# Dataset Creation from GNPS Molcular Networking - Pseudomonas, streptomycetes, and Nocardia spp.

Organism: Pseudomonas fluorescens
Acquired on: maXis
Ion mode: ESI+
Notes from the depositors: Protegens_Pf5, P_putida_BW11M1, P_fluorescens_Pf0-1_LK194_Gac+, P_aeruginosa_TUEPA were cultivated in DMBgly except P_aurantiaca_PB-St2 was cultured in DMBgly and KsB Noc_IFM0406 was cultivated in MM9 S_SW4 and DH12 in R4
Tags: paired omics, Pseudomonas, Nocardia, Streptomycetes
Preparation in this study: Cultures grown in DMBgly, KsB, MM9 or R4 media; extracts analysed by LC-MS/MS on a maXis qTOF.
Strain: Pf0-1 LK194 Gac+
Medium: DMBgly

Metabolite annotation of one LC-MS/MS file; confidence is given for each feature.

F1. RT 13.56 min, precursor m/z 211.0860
strong (>30%): 193.0764 [C13H9N2+] 211.0869 [precursor]
medium (5-30%): 169.0763 [C11H9N2+] 194.0799 195.0922
weak (<5%): 74.0236 84.9598 130.0653 [C9H8N+] 167.0607 [C11H7N2+] 170.0799 185.0714 [C11H9N2O+] 192.0691
Result: Composition C13H11N2O+; not identified further. Class: Harmala alkaloids.

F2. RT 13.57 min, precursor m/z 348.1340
strong (>30%): 288.1137 [C18H14N3O+] 304.1446 [C19H18N3O+] 330.1242 [C20H16N3O2+]
medium (5-30%): 245.1077 [C17H13N2+] 246.1142 247.1103 260.1182 [C17H14N3+] 261.1256 [C17H15N3+•] 262.1342 [C17H16N3+] 263.1180 [C17H15N2O+] 263.1382 271.0879 [C18H11N2O+] 286.1340 [C19H16N3+] 289.0983 [C18H13N2O2+] 289.1202 [C18H15N3O+•] 302.1286 [C19H16N3O+] 303.1368 [C19H17N3O+•] 305.1479 312.1136 [C20H14N3O+] 331.1275
weak (<5%): 209.1079 [C14H13N2+] 290.1247
Result: C20H18N3O3+; most likely C20H17N3O3 as [M+H]+. No structure assigned.

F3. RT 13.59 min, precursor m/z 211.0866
strong (>30%): 193.0764 [C13H9N2+] 211.0869 [precursor]
medium (5-30%): 169.0762 [C11H9N2+] 194.0797 195.0919
weak (<5%): 74.0237 130.0654 [C9H8N+] 167.0608 [C11H7N2+] 170.0801 185.0715 [C11H9N2O+] 192.0686
Result: Composition C13H11N2O+; not identified further.

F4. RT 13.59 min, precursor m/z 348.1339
strong (>30%): 262.1342 [C17H16N3+] 304.1448 [C19H18N3O+] 330.1243 [C20H16N3O2+]
medium (5-30%): 245.1080 [C17H13N2+] 246.1148 [C17H14N2+•] 247.1116 [C18H15O+] 260.1188 [C17H14N3+] 261.1254 263.1185 [C17H15N2O+] 263.1373 271.0879 [C18H11N2O+] 286.1340 [C19H16N3+] 288.1136 [C18H14N3O+] 289.0983 [C18H13N2O2+] 289.1218 302.1295 [C19H16N3O+] 303.1356 305.1483 312.1148 [C20H14N3O+] 331.1273
weak (<5%): 261.1026 [C17H13N2O+] 287.1055
Result: C20H18N3O3+; most likely C20H17N3O3 as [M+H]+. No structure assigned.

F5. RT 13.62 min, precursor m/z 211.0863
strong (>30%): 193.0764 [C13H9N2+] 211.0870 [precursor]
medium (5-30%): 169.0764 [C11H9N2+] 194.0798
weak (<5%): 84.9599 130.0649 167.0611 [C11H7N2+] 170.0795 185.0713 [C11H9N2O+] 192.0686 195.0921
Result: Tentative: 1-acetyl beta carboline (C13H10N2O, [M+H]+), CC(=O)c1nccc2c1[nH]c1ccccc12, or a close isomer. Compound class: Alkaloids and derivatives > Harmala alkaloids.

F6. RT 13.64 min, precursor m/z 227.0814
strong (>30%): 181.0764 [C12H9N2+] 209.0714 [C13H9N2O+] 227.0820 [precursor]
medium (5-30%): 157.0764 [C10H9N2+] 185.0714 [C11H9N2O+] 210.0748 211.0869
weak (<5%): 154.0655 182.0605 [C12H8NO+] 182.0798 191.0606 [C13H7N2+] 193.0764 212.0905
Result: C13H11N2O2+; most likely C13H10N2O2 as [M+H]+. No structure assigned.
Candidates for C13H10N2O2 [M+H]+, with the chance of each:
- 1-Acetyl-8-hydroxy-beta-carboline, CC(=O)c1nccc2c1[nH]c1c(O)cccc12 (14%)
- Sphecoline G, CC(=O)c1nc(O)cc2c1[nH]c1ccccc12 (14%)
- 1-acetyl-2,9-dihydropyrido[3,4-b]indol-7-one, CC(=O)c1[nH]ccc2c1[nH]c1cc(=O)ccc12 (7%)
- something else (65%)

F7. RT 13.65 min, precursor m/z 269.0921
strong (>30%): 208.0640 [C13H8N2O+•] 223.0869 [C14H11N2O+] 241.0978 [C14H13N2O2+]
medium (5-30%): 91.0544 [C7H7+] 180.0684 195.0925 [C13H11N2+] 209.0663 224.0899 242.1006 267.1860 269.0924 [precursor]
weak (<5%): 177.0082 179.0603 [C12H7N2+] 191.0606 193.0759
Result: C15H13N2O3+; most likely C15H12N2O3 as [M+H]+. No structure assigned.

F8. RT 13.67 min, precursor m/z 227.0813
strong (>30%): 181.0765 [C12H9N2+] 209.0714 [C13H9N2O+] 227.0820 [precursor]
medium (5-30%): 157.0766 [C10H9N2+] 182.0797 185.0714 [C11H9N2O+] 210.0748 211.0871
weak (<5%): 154.0654 182.0606 [C12H8NO+] 191.0609 [C13H7N2+] 193.0765 199.0868
Result: C13H11N2O2+; most likely C13H10N2O2 as [M+H]+. No structure assigned.
Candidates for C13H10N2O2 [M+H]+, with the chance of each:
- 1-Acetyl-8-hydroxy-beta-carboline, CC(=O)c1nccc2c1[nH]c1c(O)cccc12 (13%)
- Sphecoline G, CC(=O)c1nc(O)cc2c1[nH]c1ccccc12 (13%)
- 1-acetyl-2,9-dihydropyrido[3,4-b]indol-7-one, CC(=O)c1[nH]ccc2c1[nH]c1cc(=O)ccc12 (7%)
- something else (67%)

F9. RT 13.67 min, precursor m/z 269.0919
strong (>30%): 208.0637 [C13H8N2O+•] 223.0870 [C14H11N2O+] 241.0978 [C14H13N2O2+]
medium (5-30%): 179.0612 [C12H7N2+] 195.0923 [C13H11N2+] 209.0676 224.0905 242.1004 269.0919 [precursor]
weak (<5%): 180.0684 191.0605 192.0677 193.0766 [C13H9N2+]
Result: Composition C15H13N2O3+; not identified further.

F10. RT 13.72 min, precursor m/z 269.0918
strong (>30%): 208.0636 [C13H8N2O+•] 223.0871 [C14H11N2O+] 241.0976 [C14H13N2O2+]
medium (5-30%): 195.0925 [C13H11N2+] 209.0671 224.0906 242.1008 269.0926 [precursor]
weak (<5%): 179.0603 [C12H7N2+] 180.0682 193.0764 251.0819
Result: Composition C15H13N2O3+; not identified further.

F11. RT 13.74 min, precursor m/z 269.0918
strong (>30%): 208.0636 [C13H8N2O+•] 223.0873 [C14H11N2O+] 241.0978 [C14H13N2O2+]
medium (5-30%): 180.0684 195.0919 [C13H11N2+] 209.0672 224.0905 242.1013 269.0928 [precursor]
weak (<5%): 179.0614 191.0609 [C13H7N2+] 193.0765 251.0817 [C15H11N2O2+]
Result: Composition C15H13N2O3+; not identified further.

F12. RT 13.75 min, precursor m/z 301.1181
strong (>30%): 223.0871 [C14H11N2O+] 241.0977 [C14H13N2O2+] 251.0821 [C15H11N2O2+] 269.0927 [C15H13N2O3+]
medium (5-30%): 208.0636 [C13H8N2O+•] 224.0904 242.1010 252.0856 270.0961
weak (<5%): 195.0922
Result: C16H17N2O4+; most likely C16H16N2O4 as [M+H]+. No structure assigned.

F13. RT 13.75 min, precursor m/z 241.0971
strong (>30%): 211.0872 [C13H11N2O+] 223.0871 [C14H11N2O+]
medium (5-30%): 167.0610 [C11H7N2+] 185.0717 [C11H9N2O+] 193.0765 [C13H9N2+] 212.0905 224.0905 241.0979 [precursor]
weak (<5%): 206.0844
Result: Composition C14H13N2O2+; not identified further.

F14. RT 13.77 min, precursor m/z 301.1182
strong (>30%): 223.0871 [C14H11N2O+] 241.0977 [C14H13N2O2+] 251.0821 [C15H11N2O2+] 269.0927 [C15H13N2O3+]
medium (5-30%): 208.0637 [C13H8N2O+•] 224.0904 242.1009 252.0855 270.0961
weak (<5%): 195.0922
Result: C16H17N2O4+; most likely C16H16N2O4 as [M+H]+. No structure assigned.

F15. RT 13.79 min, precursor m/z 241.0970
strong (>30%): 211.0870 [C13H11N2O+] 223.0872 [C14H11N2O+]
medium (5-30%): 167.0605 [C11H7N2+] 185.0715 [C11H9N2O+] 193.0765 [C13H9N2+] 212.0902 224.0905 241.0976 [precursor]
weak (<5%): 206.0849 213.0663
Result: Composition C14H13N2O2+; not identified further.

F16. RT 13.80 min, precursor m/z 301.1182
strong (>30%): 223.0870 [C14H11N2O+] 241.0976 [C14H13N2O2+] 251.0821 [C15H11N2O2+] 269.0926 [C15H13N2O3+]
medium (5-30%): 208.0636 [C13H8N2O+•] 224.0905 242.1009 252.0852 270.0956
weak (<5%): 195.0919
Result: C16H17N2O4+; most likely C16H16N2O4 as [M+H]+. No structure assigned.

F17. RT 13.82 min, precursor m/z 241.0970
strong (>30%): 211.0871 [C13H11N2O+] 223.0871 [C14H11N2O+]
medium (5-30%): 167.0608 [C11H7N2+] 185.0715 [C11H9N2O+] 193.0766 [C13H9N2+] 212.0904 224.0904 241.0980 [precursor]
weak (<5%): 213.0659
Result: Composition C14H13N2O2+; not identified further.

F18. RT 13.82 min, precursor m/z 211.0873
strong (>30%): 193.0764 [C13H9N2+] 211.0871 [precursor]
medium (5-30%): 169.0763 [C11H9N2+] 194.0799
weak (<5%): 84.9599 167.0609 [C11H7N2+] 170.0799 185.0712 [C11H9N2O+] 192.0688
Result: Composition C13H11N2O+; not identified further. Possibly formed in the source.

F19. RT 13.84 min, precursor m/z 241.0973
strong (>30%): 211.0871 [C13H11N2O+] 223.0871 [C14H11N2O+]
medium (5-30%): 167.0605 [C11H7N2+] 185.0714 [C11H9N2O+] 193.0763 [C13H9N2+] 212.0902 224.0903 241.0978 [precursor]
weak (<5%): 206.0844 213.0665
Result: Composition C14H13N2O2+; not identified further.

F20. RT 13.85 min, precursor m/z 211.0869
strong (>30%): 193.0765 [C13H9N2+] 211.0870 [precursor]
medium (5-30%): 169.0764 [C11H9N2+] 185.0716 [C11H9N2O+] 194.0796
weak (<5%): 74.0237 167.0607 [C11H7N2+] 168.0678 170.0798 192.0688
Result: Composition C13H11N2O+; not identified further. Possibly formed in the source. Co-elutes with F15, which gives this ion as a fragment: possibly formed in the source.

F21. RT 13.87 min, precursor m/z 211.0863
strong (>30%): 193.0765 [C13H9N2+] 211.0870 [precursor]
medium (5-30%): 167.0609 [C11H7N2+] 169.0764 [C11H9N2+] 185.0713 [C11H9N2O+] 194.0799
weak (<5%): 74.0236 140.0495 168.0680 170.0802 192.0685
Result: Formula C13H10N2O, ion [M+H]+. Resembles 1-acetyl beta carboline (CC(=O)c1nccc2c1[nH]c1ccccc12) but not peak for peak; possibly an isomer. Compound class: Alkaloids and derivatives / Harmala alkaloids. Co-elutes with F17, which gives this ion as a fragment: possibly formed in the source.

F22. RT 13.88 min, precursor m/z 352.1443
strong (>30%): 334.1346 [C23H16N3+]
medium (5-30%): 134.0967 167.0604 [C11H7N2+] 185.0713 [C11H9N2O+] 186.0758 195.0548 [C12H7N2O+] 209.1080 [C14H13N2+] 213.0663 224.1311 267.1497 268.1536 335.1382 352.1449 [precursor]
weak (<5%): 195.0918 [C13H11N2+] 210.1115 211.0867 [C13H11N2O+] 223.1255 249.1394 263.1174 [C17H15N2O+] 336.1420
Result: C23H18N3O+; most likely C23H17N3O as [M+H]+. No structure assigned. Class: Harmala alkaloids.

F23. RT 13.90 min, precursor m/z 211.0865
strong (>30%): 193.0765 [C13H9N2+] 211.0871 [precursor]
medium (5-30%): 74.0237 167.0609 [C11H7N2+] 168.0681 [C11H8N2+•] 169.0764 [C11H9N2+] 185.0715 [C11H9N2O+] 194.0801
weak (<5%): 140.0499 [C10H6N+] 170.0801 186.0739 192.0691
Result: Composition C13H11N2O+; not identified further. Class: Harmala alkaloids. Possibly formed in the source.

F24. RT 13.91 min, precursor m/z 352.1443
strong (>30%): 185.0713 [C11H9N2O+] 267.1499 334.1343 [C23H16N3+]
medium (5-30%): 134.0971 167.0609 [C11H7N2+] 186.0749 195.0555 [C12H7N2O+] 209.1078 [C14H13N2+] 213.0667 224.1313 268.1536 335.1380 352.1454 [precursor]
weak (<5%): 214.0697 223.1239 225.1352 249.1389 336.1415
Result: C23H18N3O+; most likely C23H17N3O as [M+H]+. No structure assigned. Class: Harmala alkaloids.

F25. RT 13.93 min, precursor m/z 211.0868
strong (>30%): 193.0764 [C13H9N2+] 211.0870 [precursor]
medium (5-30%): 74.0238 167.0610 [C11H7N2+] 168.0681 [C11H8N2+•] 169.0763 [C11H9N2+] 185.0714 [C11H9N2O+] 194.0798
weak (<5%): 130.0656 140.0499 [C10H6N+] 170.0798 186.0748 192.0684
Result: Composition C13H11N2O+; not identified further. Class: Harmala alkaloids. Possibly formed in the source.
